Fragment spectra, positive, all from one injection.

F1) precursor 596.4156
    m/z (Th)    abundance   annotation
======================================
    596.4186          999 C33H58NO8+ (precursor)
    403.3548          672  C27H47O2+
    137.0598          155    C8H9O2+
    543.3809          124 C29H53NO8+•
    543.3569          122
    561.4808           82
    543.4715           49
    427.3577           40  C29H47O2+
    194.0650           38  C6H12NO6+
    578.4919           32
    406.3773           32
    579.4937           31
    279.2295           30
    111.1232           28
    560.4707           26
    561.5083           25
    543.4551           25
    469.3671           24
Result: Ion C33H58NO8+, likely [M+NH4]+ of C33H54O8; structure open. Elutes at 2.7 min.

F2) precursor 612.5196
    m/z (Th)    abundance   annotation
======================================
    577.4792          999  C36H65O5+
    595.4908          577  C36H67O6+
    559.4722          482  C36H63O4+
    612.5162          195 C36H70NO6+ (precursor)
    435.3473          177
    391.3545          140
    405.3755          130  C27H49O2+
    279.2309          102  C18H31O2+
    541.4601           43  C36H61O3+
    185.1176           38
    375.3599           37
    403.3542           31
    421.3679           31
    297.2440           29
    523.4557           21
    417.3308           20
Result: Ion C36H70NO6+, likely [M+NH4]+ of C36H66O6; structure open. Elutes at 2.3 min.

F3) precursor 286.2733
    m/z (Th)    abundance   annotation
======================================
    286.2736          999 C17H36NO2+ (precursor)
    258.2781          631  C16H36NO+
    268.2621          238  C17H34NO+
    240.2677           43   C16H34N+
    269.2111           22
     57.0724           16
     72.0455           15
    251.2029           14
Result: Ion C17H36NO2+, likely [M+H]+ of C17H35NO2; structure open. Elutes at 1.9 min.

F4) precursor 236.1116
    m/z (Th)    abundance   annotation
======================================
    159.0649          999   C7H11O4+
    236.1137          711 C9H18NO6+ (precursor)
    194.1027          227  C7H16NO5+
    180.1333           82
    158.0149           66
    219.1064           58
     77.0358           54
    219.1488           52
    152.0481           43
    219.0454           39
    219.1693           39
    113.0603           37
    153.0704           33
    152.0846           22
Result: Composition C9H18NO6+; not identified further. Elutes at 2.2 min.

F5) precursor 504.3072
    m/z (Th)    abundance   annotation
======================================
    504.3130          999 C25H47NO7P+ (precursor)
    363.2879          260  C23H39O3+
    445.2808          178
    486.3062          152
    363.3077           64
    468.3889           50
    383.9683           45
    502.7945           40
    332.2991           23
    487.3470           22
    443.9758           21
    161.0164           18
    502.7002           17
    271.2448           17
    161.1303           16
    444.2523           16 C22H39NO6P+
    315.2804           14
    289.2585           13
Result: Level 3: LPE 20:3 | C25H46NO7P | [M+H]+. Elutes at 1.6 min.

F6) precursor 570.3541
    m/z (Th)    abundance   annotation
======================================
    570.3547          999 C30H53NO7P+ (precursor)
    184.0744          128 C5H15NO4P+
    552.3453           60 C30H51NO6P+
    511.2710           33
    104.1075           31   C5H14NO+
    534.2842           12
    553.4162            9
    258.1127            7 C15H16NO3+
     86.0994            6
    510.2631            6
Result: [M+H]+ of LPC 22:5, C30H52NO7P (rule-based lipid annotation). Elutes at 1.5 min.

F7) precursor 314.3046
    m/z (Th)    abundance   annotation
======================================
    314.3068          999 C19H40NO2+ (precursor)
    286.3113          503  C18H40NO+
    296.2959          227  C19H38NO+
    268.2996           43   C18H38N+
    149.0238           19
     91.0551           16
     57.0727           13
    279.2278           12
    150.0253           12
     92.0608           10
Result: Ion C19H40NO2+, likely [M+H]+ of C19H39NO2; structure open. Elutes at 2.9 min.

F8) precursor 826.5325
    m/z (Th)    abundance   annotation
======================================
    826.5385          999 C46H78NNaO8P+ (precursor)
    643.4704          113
    767.4666          108 C43H69NaO8P+
    766.4769           15 C43H70NNaO7P+
    711.5281            8 C41H76O7P+
    184.0716            6
    621.4835            6
    796.5103            6
    741.5382            6
    808.5773            6
    808.6031            6
Result: Ion C46H78NNaO8P+, likely [M+Na]+ of C46H78NO8P; structure open. Class: Glycerophospholipids. Elutes at 5.5 min.

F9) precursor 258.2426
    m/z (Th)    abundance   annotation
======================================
    258.2434          999 C15H32NO2+ (precursor)
    230.2480          681  C14H32NO+
    240.2327          259  C15H30NO+
    212.2357           63
     57.0727           22
     72.0458           15
     98.9757           14
Result: Ion C15H32NO2+, likely [M+H]+ of C15H31NO2; structure open. Elutes at 1.2 min.

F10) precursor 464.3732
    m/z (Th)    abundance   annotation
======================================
    447.3466          999  C28H47O4+
    223.1687          979  C14H23O2+
    464.3722          790 C28H50NO4+ (precursor)
    411.3255          334  C28H43O2+
    429.3357          334  C28H45O3+
    205.1595          252   C14H21O+
    163.1465          192
    447.1223          112
    187.1477          111    C14H19+
    401.3378          100
    393.3123           69
    167.1064           66  C10H15O2+
    387.3251           63  C26H43O2+
    149.0962           62   C10H13O+
    135.0791           62
    107.0855           61     C8H11+
    431.0872           55
    153.0901           54   C9H13O2+
Result: Best ion formula, uncertain: C28H50NO4+. Elutes at 1.7 min.

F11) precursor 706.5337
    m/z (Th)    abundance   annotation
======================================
    184.0727          999 C5H15NO4P+
    185.0756          398
    186.0771          313
    187.0800           51
    688.5734           49
    124.9990           26
Result: Level 3: PC 30:0 | C38H76NO8P | [M+H]+. Only the total of carbons and double bonds is known. Elutes at 5.8 min.

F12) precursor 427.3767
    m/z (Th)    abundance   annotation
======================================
    427.3763          999 C26H51O4+ (precursor)
    185.1165          785  C10H17O3+
    315.2523          232  C18H35O4+
    139.1111          134    C9H15O+
    121.1023          113     C9H13+
    410.4029          110
    297.2743           56
    410.2747           40
    297.2448           38  C18H33O3+
    203.1349           37
    350.1936           37
    410.2909           35
    315.2285           35
    269.1978           32
     71.0853           29
     57.0729           26
    165.0907           25
    139.1296           23
Result: Ion C26H51O4+, likely [M+H]+ of C26H50O4; structure open. Elutes at 5.6 min.
Chance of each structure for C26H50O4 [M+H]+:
- 30% Dioctyl sebacate, CCCCCCCCOC(=O)CCCCCCCCC(=O)OCCCCCCCC
- 14% bis (2ethylhexyl) sebacate, CCCCC(CC)COC(=O)CCCCCCCCC(=O)OCC(CC)CCCC
- 4% bis(6-methylheptyl) decanedioate, CC(C)CCCCCOC(=O)CCCCCCCCC(=O)OCCCCCC(C)C
- 52% something else

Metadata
Organism: Homo sapiens
Material: plasma
Study: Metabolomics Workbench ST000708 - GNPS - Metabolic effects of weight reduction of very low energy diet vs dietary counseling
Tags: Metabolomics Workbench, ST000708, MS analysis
